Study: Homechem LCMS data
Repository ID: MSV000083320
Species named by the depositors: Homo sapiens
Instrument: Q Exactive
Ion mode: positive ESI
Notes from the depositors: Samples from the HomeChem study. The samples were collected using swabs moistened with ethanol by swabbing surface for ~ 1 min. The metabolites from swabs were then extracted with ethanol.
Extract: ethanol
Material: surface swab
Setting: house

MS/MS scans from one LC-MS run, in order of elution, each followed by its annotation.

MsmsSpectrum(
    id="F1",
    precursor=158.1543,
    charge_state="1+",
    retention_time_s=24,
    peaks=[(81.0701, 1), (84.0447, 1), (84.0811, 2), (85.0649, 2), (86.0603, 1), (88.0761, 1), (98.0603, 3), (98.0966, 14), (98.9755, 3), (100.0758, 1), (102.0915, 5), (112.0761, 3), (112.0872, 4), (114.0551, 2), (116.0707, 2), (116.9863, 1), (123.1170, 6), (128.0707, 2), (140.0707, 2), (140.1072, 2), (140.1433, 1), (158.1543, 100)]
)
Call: C9H20NO+; most likely C9H19NO as [M+H]+. No structure assigned. (p = 0.96).
Peaks: 81.0701: C6H9+; 84.0811: C5H10N+; 85.0649: C5H9O+; 86.0603: C4H8NO+; 88.0761: C4H10NO+; 98.0966: C6H12N+; 100.0758: C5H10NO+; 102.0915: C5H12NO+; 123.1170: C9H15+; 140.1433: C9H18N+; 158.1543: C9H20NO+ (precursor)

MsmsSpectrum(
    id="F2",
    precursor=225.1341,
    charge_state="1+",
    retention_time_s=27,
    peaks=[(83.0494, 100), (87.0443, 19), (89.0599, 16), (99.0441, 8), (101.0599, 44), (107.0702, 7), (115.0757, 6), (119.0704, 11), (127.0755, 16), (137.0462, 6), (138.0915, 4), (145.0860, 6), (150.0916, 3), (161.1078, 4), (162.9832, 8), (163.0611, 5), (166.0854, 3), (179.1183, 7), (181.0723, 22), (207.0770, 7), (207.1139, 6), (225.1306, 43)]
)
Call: C9H21O6+; most likely C9H20O6 as [M+H]+. No structure assigned. Likely class: Organooxygen compounds. (p = 0.94).
Peaks: 83.0494: C5H7O+; 87.0443: C4H7O2+; 89.0599: C4H9O2+; 99.0441: C5H7O2+; 101.0599: C5H9O2+; 107.0702: C4H11O3+; 115.0757: C6H11O2+; 119.0704: C5H11O3+; 127.0755: C7H11O2+; 145.0860: C7H13O3+; 163.0611: C6H11O5+

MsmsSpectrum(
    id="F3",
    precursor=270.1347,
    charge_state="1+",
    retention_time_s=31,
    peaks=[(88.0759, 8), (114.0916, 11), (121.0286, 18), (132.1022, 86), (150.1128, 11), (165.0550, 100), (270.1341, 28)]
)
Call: C13H20NO5+; most likely C13H19NO5 as [M+H]+. No structure assigned. Likely class: Benzene and substituted derivatives. (p = 0.95).
Candidates for C13H19NO5 [M+H]+, with the chance of each: 2-[bis(2-hydroxyethyl)amino]ethyl 2-hydroxybenzoate, O=C(OCCN(CCO)CCO)c1ccccc1O, p=30%; O=C(OCCN(CCO)CCO)c1ccc(O)cc1 (in silico), p=9%; not listed, p=61%
Peaks: 88.0759: C4H10NO+; 114.0916: C6H12NO+; 121.0286: C7H5O2+; 132.1022: C6H14NO2+; 150.1128: C6H16NO3+; 165.0550: C9H9O3+; 270.1341: C13H20NO5+ (precursor)

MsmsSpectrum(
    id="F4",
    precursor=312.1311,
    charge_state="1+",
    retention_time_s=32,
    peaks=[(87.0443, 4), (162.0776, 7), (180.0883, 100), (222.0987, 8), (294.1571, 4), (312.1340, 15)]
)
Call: C12H18N5O5+; most likely C12H17N5O5 as [M+H]+. No structure assigned. Likely class: Purine nucleosides. (p = 0.96).
Peaks: 162.0776: C7H8N5+; 180.0883: C7H10N5O+; 222.0987: C9H12N5O2+; 312.1340: C12H18N5O5+ (precursor)

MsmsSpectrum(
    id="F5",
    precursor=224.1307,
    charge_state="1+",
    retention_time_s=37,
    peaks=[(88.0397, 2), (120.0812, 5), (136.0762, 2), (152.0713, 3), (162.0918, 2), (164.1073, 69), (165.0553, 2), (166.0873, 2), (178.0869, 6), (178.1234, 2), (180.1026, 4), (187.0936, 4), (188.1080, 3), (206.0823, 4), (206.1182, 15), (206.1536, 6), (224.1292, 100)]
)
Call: The ion is C12H18NO3+. (p = 0.91).
Peaks: 120.0812: C8H10N+; 164.1073: C10H14NO+; 178.0869: C10H12NO2+; 180.1026: C10H14NO2+; 188.1080: C12H14NO+; 206.1182: C12H16NO2+; 224.1292: C12H18NO3+ (precursor)

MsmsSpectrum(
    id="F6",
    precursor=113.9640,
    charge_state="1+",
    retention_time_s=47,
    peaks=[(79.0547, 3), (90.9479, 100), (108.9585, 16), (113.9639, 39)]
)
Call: No annotation.

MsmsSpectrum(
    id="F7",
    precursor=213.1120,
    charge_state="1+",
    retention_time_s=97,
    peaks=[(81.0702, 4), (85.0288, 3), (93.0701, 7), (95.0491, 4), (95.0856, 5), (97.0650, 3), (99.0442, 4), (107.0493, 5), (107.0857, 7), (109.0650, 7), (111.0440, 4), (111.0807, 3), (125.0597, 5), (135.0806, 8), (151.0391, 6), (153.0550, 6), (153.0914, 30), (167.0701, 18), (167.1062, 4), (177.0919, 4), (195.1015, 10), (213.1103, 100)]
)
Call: Not annotated.

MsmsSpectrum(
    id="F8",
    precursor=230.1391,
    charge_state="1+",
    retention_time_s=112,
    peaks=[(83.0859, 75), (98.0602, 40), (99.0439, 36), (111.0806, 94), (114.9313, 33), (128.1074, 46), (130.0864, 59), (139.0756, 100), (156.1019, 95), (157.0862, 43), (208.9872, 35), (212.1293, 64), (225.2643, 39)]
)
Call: The ion is C11H20NO4+. (p = 0.99).
Peaks: 83.0859: C6H11+; 98.0602: C5H8NO+; 99.0439: C5H7O2+; 111.0806: C7H11O+; 128.1074: C7H14NO+; 130.0864: C6H12NO2+; 139.0756: C8H11O2+; 156.1019: C8H14NO2+; 157.0862: C8H13O3+; 212.1293: C11H18NO3+

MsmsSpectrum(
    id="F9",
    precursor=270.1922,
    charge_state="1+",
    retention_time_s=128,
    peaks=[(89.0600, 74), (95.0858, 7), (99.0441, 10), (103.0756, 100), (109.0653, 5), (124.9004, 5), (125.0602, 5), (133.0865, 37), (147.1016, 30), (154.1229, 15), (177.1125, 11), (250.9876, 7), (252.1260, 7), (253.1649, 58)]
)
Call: [M+NH4]+ of C11H24O6: 2,5,8,11,14-Pentaoxahexadecan-16-ol, COCCOCCOCCOCCOCCO. Likely class: Organooxygen compounds. (p = 0.94).
Candidates for C11H24O6 [M+NH4]+, with the chance of each: 2,5,8,11,14-Pentaoxahexadecan-16-ol, COCCOCCOCCOCCOCCO, p=94%; not listed, p=6%
Peaks: 89.0600: C4H9O2+; 95.0858: C7H11+; 99.0441: C5H7O2+; 103.0756: C5H11O2+ (*CCOCCOC); 109.0653: C7H9O+; 125.0602: C7H9O2+; 133.0865: C6H13O3+; 147.1016: C7H15O3+ (*CCOCCOCCOC); 154.1229: C9H16NO+; 177.1125: C8H17O4+; 253.1649: C11H25O6+

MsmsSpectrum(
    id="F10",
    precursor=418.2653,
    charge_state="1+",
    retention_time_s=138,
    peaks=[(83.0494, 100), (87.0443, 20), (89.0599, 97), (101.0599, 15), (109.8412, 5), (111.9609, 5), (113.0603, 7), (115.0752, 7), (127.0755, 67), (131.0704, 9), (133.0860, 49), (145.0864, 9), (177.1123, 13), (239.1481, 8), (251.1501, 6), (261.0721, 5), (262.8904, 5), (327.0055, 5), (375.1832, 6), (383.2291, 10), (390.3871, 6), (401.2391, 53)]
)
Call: C17H40NO10+; most likely C17H36O10 as [M+NH4]+. No structure assigned. (p = 0.96).
Peaks: 83.0494: C5H7O+; 87.0443: C4H7O2+; 89.0599: C4H9O2+; 101.0599: C5H9O2+; 113.0603: C6H9O2+; 115.0752: C6H11O2+; 127.0755: C7H11O2+; 131.0704: C6H11O3+; 133.0860: C6H13O3+; 145.0864: C7H13O3+; 177.1123: C8H17O4+; 383.2291: C17H35O9+; 401.2391: C17H37O10+

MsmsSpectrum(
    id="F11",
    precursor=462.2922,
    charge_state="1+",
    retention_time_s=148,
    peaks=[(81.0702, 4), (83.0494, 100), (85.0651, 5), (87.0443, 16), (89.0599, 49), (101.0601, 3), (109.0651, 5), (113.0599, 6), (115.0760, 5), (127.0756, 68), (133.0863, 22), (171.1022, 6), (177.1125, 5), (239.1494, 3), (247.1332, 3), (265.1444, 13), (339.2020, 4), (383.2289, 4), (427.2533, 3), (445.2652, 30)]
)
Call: C19H44NO11+; most likely C19H40O11 as [M+NH4]+. No structure assigned. (p = 0.98).
Peaks: 83.0494: C5H7O+; 85.0651: C5H9O+; 87.0443: C4H7O2+; 89.0599: C4H9O2+; 109.0651: C7H9O+; 113.0599: C6H9O2+; 115.0760: C6H11O2+; 127.0756: C7H11O2+; 133.0863: C6H13O3+; 171.1022: C9H15O3+; 177.1125: C8H17O4+; 445.2652: C19H41O11+

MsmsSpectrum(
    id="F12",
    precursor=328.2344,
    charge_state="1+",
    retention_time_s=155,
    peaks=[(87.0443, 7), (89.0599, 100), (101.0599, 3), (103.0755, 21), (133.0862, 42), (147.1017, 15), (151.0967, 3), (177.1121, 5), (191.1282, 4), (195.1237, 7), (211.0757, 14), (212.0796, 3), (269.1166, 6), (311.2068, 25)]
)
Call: C14H34NO7+; most likely C14H30O7 as [M+NH4]+. No structure assigned. Likely class: Organooxygen compounds. (p = 0.98).
Candidates for C14H30O7 [M+NH4]+, with the chance of each: OCCCOCCOCCOCCOCCOCCCO, p=10%; OCCCOCCCOCCOCCOCCOCCO (in silico), p=5%; CC(O)COC(C)COCCOCCOCCOCCO (in silico), p=4%; not listed, p=81%
Peaks: 87.0443: C4H7O2+; 89.0599: C4H9O2+; 103.0755: C5H11O2+; 133.0862: C6H13O3+; 147.1017: C7H15O3+; 177.1121: C8H17O4+; 195.1237: C8H19O5+; 311.2068: C14H31O7+

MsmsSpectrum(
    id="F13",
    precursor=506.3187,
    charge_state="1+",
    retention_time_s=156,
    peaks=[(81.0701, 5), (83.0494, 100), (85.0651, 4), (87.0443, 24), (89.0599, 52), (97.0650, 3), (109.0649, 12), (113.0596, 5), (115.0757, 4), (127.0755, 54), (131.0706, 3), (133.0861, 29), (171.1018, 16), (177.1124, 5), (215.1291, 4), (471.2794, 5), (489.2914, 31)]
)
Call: C21H48NO12+; most likely C21H44O12 as [M+NH4]+. No structure assigned. (p = 0.99).
Candidates for C21H44O12 [M+NH4]+, with the chance of each: OCCOCCOCC(COCCOCCO)(COCCOCCO)COCCOCCO, p=11%; OCCOCCOCCOCCOCC(O)CC(O)COCCOCCOCCOCCO (in silico), p=5%; not listed, p=84%
Peaks: 81.0701: C6H9+; 83.0494: C5H7O+; 87.0443: C4H7O2+; 89.0599: C4H9O2+; 109.0649: C7H9O+; 113.0596: C6H9O2+; 127.0755: C7H11O2+; 133.0861: C6H13O3+; 171.1018: C9H15O3+; 177.1124: C8H17O4+; 471.2794: C21H43O11+; 489.2914: C21H45O12+

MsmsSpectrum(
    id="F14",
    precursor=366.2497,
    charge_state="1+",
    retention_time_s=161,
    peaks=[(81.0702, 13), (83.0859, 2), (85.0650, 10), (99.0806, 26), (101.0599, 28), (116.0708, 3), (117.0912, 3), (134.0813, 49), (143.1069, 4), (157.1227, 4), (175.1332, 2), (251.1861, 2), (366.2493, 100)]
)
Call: The ion is best explained as C17H36NO7+.
Peaks: 81.0702: C6H9+; 85.0650: C5H9O+; 99.0806: C6H11O+; 101.0599: C5H9O2+; 116.0708: C5H10NO2+; 117.0912: C6H13O2+; 134.0813: C5H12NO3+; 143.1069: C8H15O2+; 157.1227: C9H17O2+; 175.1332: C9H19O3+; 251.1861: C12H27O5+; 366.2493: C17H36NO7+ (precursor)

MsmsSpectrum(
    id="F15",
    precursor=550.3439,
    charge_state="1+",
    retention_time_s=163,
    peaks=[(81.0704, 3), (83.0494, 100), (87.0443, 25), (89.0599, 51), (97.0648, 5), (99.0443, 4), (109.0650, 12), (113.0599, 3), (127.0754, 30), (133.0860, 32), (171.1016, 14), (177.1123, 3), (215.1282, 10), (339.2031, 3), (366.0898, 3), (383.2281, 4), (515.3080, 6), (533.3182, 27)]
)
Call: C23H52NO13+; most likely C23H48O13 as [M+NH4]+. No structure assigned. (p = 0.93).
Candidates for C23H48O13 [M+NH4]+, with the chance of each: OCCOCCOCCOCCOCCOCC(O)COCCOCCOCCOCCOCCO (in silico), p=8%; OCCOCCOCCOCCOCCOCC(O)CC(O)COCCOCCOCCOCCO (in silico), p=6%; not listed, p=86%
Peaks: 83.0494: C5H7O+; 87.0443: C4H7O2+; 89.0599: C4H9O2+; 97.0648: C6H9O+; 109.0650: C7H9O+; 127.0754: C7H11O2+; 133.0860: C6H13O3+; 171.1016: C9H15O3+; 215.1282: C11H19O4+; 515.3080: C23H47O12+; 533.3182: C23H49O13+

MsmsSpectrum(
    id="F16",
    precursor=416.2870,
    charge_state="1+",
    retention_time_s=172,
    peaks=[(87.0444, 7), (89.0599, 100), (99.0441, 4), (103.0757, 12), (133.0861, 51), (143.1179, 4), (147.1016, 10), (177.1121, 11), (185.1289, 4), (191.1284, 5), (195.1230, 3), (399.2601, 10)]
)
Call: C18H42NO9+; most likely C18H38O9 as [M+NH4]+. No structure assigned. Likely class: Organooxygen compounds. (p = 0.97).
Candidates for C18H38O9 [M+NH4]+, with the chance of each: CC(O)COC(C)COCCOCCOCCOCCOCCOCCO (in silico), p=13%; COCCOCCOCCOCCOCCOCCOCCOCCCO, p=5%; COCCOCCOCCOCCOCCOCCOCCOCCOC, p=5%; CC(CO)OCC(C)OCCOCCOCCOCCOCCOCCO (in silico), p=3%; not listed, p=74%
Peaks: 87.0444: C4H7O2+; 89.0599: C4H9O2+; 103.0757: C5H11O2+; 133.0861: C6H13O3+; 147.1016: C7H15O3+; 177.1121: C8H17O4+; 191.1284: C9H19O4+; 399.2601: C18H39O9+

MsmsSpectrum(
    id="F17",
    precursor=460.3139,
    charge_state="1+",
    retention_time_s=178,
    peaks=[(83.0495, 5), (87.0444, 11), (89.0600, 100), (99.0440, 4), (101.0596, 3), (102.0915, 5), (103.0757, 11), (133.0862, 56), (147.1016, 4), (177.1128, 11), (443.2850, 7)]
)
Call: C20H46NO10+; most likely C20H42O10 as [M+NH4]+. No structure assigned. Likely class: Organooxygen compounds. (p = 0.96).
Candidates for C20H42O10 [M+NH4]+, with the chance of each: OCCOCCOCCOCCOCCCCOCCOCCOCCOCCO, p=48%; PEG-10EO, CCOCCOCCOCCOCCOCCOCCOCCOCCOCCO, p=8%; not listed, p=44%
Peaks: 83.0495: C5H7O+; 87.0444: C4H7O2+; 89.0600: C4H9O2+; 103.0757: C5H11O2+; 133.0862: C6H13O3+; 147.1016: C7H15O3+; 177.1128: C8H17O4+; 443.2850: C20H43O10+

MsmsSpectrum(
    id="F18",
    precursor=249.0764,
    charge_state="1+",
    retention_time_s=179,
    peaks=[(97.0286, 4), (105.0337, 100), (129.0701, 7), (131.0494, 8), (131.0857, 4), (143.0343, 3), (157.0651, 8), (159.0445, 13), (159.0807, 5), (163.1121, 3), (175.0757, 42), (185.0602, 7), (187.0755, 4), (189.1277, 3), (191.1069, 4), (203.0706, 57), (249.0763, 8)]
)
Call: C13H13O5+; most likely C13H12O5 as [M+H]+. No structure assigned. (p = 0.75).
Peaks: 97.0286: C5H5O2+; 105.0337: C7H5O+; 129.0701: C10H9+; 131.0494: C9H7O+; 131.0857: C10H11+; 157.0651: C11H9O+; 159.0445: C10H7O2+; 159.0807: C11H11O+; 175.0757: C11H11O2+; 185.0602: C12H9O2+; 203.0706: C12H11O3+; 249.0763: C13H13O5+ (precursor)

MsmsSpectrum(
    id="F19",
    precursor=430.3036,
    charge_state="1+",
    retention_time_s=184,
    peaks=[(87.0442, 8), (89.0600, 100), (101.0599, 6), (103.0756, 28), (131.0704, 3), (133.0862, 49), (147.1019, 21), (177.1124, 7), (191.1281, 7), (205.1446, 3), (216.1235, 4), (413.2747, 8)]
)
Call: C19H44NO9+; most likely C19H40O9 as [M+NH4]+. No structure assigned. Likely class: Organooxygen compounds. (p = 0.98).
Peaks: 87.0442: C4H7O2+; 89.0600: C4H9O2+; 101.0599: C5H9O2+; 103.0756: C5H11O2+; 133.0862: C6H13O3+; 147.1019: C7H15O3+; 177.1124: C8H17O4+; 191.1281: C9H19O4+; 413.2747: C19H41O9+

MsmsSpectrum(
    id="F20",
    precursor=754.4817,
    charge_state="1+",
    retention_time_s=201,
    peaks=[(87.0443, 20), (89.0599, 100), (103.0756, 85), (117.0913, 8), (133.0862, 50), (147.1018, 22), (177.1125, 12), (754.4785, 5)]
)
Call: C33H72NO17+; most likely C33H68O17 as [M+NH4]+. No structure assigned. Likely class: Organooxygen compounds. (p = 0.94).
Candidates for C33H68O17 [M+NH4]+, with the chance of each: COCCOCCOCCOCCOCCOCCOCCOCCOCCOCCOCCOCCOCCOCCOCCOCCO, p=48%; not listed, p=52%
Peaks: 87.0443: C4H7O2+; 89.0599: C4H9O2+; 103.0756: C5H11O2+; 117.0913: C6H13O2+; 133.0862: C6H13O3+; 147.1018: C7H15O3+; 177.1125: C8H17O4+; 754.4785: C33H72NO17+ (precursor)

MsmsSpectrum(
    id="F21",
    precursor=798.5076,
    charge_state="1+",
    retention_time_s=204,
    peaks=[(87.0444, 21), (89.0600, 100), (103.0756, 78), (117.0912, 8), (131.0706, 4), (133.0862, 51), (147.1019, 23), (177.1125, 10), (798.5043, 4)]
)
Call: C35H76NO18+; most likely C35H72O18 as [M+NH4]+. No structure assigned. Likely class: Organooxygen compounds. (p = 0.93).
Candidates for C35H72O18 [M+NH4]+, with the chance of each: COCCOCCOCCOCCOCCOCCOCCOCCOCCOCCOCCOCCOCCOCCOCCOCCOCCO, p=45%; COCCOCCOCCOCCOCC(COCCOCCOCCOCCOC)(COCCOCCOCCOCCOC)COCC(O)CO, p=4%; not listed, p=51%
Peaks: 87.0444: C4H7O2+; 89.0600: C4H9O2+; 103.0756: C5H11O2+; 117.0912: C6H13O2+; 131.0706: C6H11O3+; 133.0862: C6H13O3+; 147.1019: C7H15O3+; 177.1125: C8H17O4+; 798.5043: C35H76NO18+ (precursor)

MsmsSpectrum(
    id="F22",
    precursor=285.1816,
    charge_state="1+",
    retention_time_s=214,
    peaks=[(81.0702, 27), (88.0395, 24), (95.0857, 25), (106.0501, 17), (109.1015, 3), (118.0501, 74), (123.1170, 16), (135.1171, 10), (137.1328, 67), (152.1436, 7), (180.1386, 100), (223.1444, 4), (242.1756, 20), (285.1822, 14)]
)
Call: The ion is C14H25N2O4+. (p = 0.99).
Peaks: 81.0702: C6H9+; 88.0395: C3H6NO2+; 95.0857: C7H11+; 106.0501: C3H8NO3+; 118.0501: C4H8NO3+; 123.1170: C9H15+; 135.1171: C10H15+; 137.1328: C10H17+; 152.1436: C10H18N+; 180.1386: C11H18NO+; 223.1444: C12H19N2O2+; 242.1756: C13H24NO3+; 285.1822: C14H25N2O4+ (precursor)

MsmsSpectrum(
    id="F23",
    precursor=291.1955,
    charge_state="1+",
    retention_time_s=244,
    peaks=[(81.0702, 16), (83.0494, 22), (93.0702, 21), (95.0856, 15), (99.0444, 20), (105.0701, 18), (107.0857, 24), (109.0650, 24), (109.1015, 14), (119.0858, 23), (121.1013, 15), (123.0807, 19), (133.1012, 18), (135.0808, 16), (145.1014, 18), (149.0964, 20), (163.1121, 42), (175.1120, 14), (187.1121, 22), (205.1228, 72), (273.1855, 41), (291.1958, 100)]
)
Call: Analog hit: 1,7,7-Trimethyl-1,2,3,3a,5a,6,7,8-Octahydrocyclopenta[c]pentalene-4-Carboxylic Acid | CC1CCC2C(C(=O)O)=CC3CC(C)(C)CC132 | [M+H]+ | delta +56.0262 | +C3H4O. 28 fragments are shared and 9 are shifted. Likely C18H26O3, observed as [M+H]+. Treat the relationship as a lead only.
Peaks: 81.0702: C6H9+; 93.0702: C7H9+; 95.0856: C7H11+; 99.0444: C5H7O2+; 105.0701: C8H9+; 107.0857: C8H11+; 109.1015: C8H13+; 119.0858: C9H11+; 121.1013: C9H13+; 123.0807: C8H11O+; 133.1012: C10H13+; 135.0808: C9H11O+; 145.1014: C11H13+; 149.0964: C10H13O+; 163.1121: C11H15O+; 175.1120: C12H15O+; 187.1121: C13H15O+; 205.1228: C13H17O2+; 273.1855: C18H25O2+; 291.1958: C18H27O3+ (precursor)

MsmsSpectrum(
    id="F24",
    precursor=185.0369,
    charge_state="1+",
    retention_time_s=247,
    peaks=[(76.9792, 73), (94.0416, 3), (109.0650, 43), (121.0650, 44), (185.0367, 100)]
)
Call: C9H10ClO2+; most likely C9H9ClO2 as [M+H]+. No structure assigned. Likely class: Organooxygen compounds. (p = 0.98).
Candidates for C9H9ClO2 [M+H]+, with the chance of each: 2-chloro-1-(4-methoxyphenyl)ethanone, COc1ccc(C(=O)CCl)cc1, p=47%; 2-chloro-1-(3-methoxyphenyl)ethanone, COc1cccc(C(=O)CCl)c1, p=19%; not listed, p=34%
Peaks: 76.9792: C2H2ClO+; 109.0650: C7H9O+; 121.0650: C8H9O+; 185.0367: C9H10ClO2+ (precursor)

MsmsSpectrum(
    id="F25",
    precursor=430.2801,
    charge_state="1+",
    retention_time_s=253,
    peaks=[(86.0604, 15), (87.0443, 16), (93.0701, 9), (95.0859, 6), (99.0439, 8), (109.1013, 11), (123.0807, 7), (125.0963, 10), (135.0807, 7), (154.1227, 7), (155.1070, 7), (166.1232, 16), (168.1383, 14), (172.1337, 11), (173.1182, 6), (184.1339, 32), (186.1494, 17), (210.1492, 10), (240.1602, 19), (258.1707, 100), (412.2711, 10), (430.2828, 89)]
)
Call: Best formula C22H39NO7 as [M+H]+; not identified further.
Peaks: 86.0604: C4H8NO+; 87.0443: C4H7O2+; 93.0701: C7H9+; 95.0859: C7H11+; 99.0439: C5H7O2+; 109.1013: C8H13+; 123.0807: C8H11O+; 125.0963: C8H13O+; 135.0807: C9H11O+; 154.1227: C9H16NO+; 155.1070: C9H15O2+; 166.1232: C10H16NO+; 168.1383: C10H18NO+; 172.1337: C9H18NO2+; 173.1182: C9H17O3+; 184.1339: C10H18NO2+; 186.1494: C10H20NO2+; 210.1492: C12H20NO2+; 240.1602: C13H22NO3+; 258.1707: C13H24NO4+; 412.2711: C22H38NO6+; 430.2828: C22H40NO7+ (precursor)
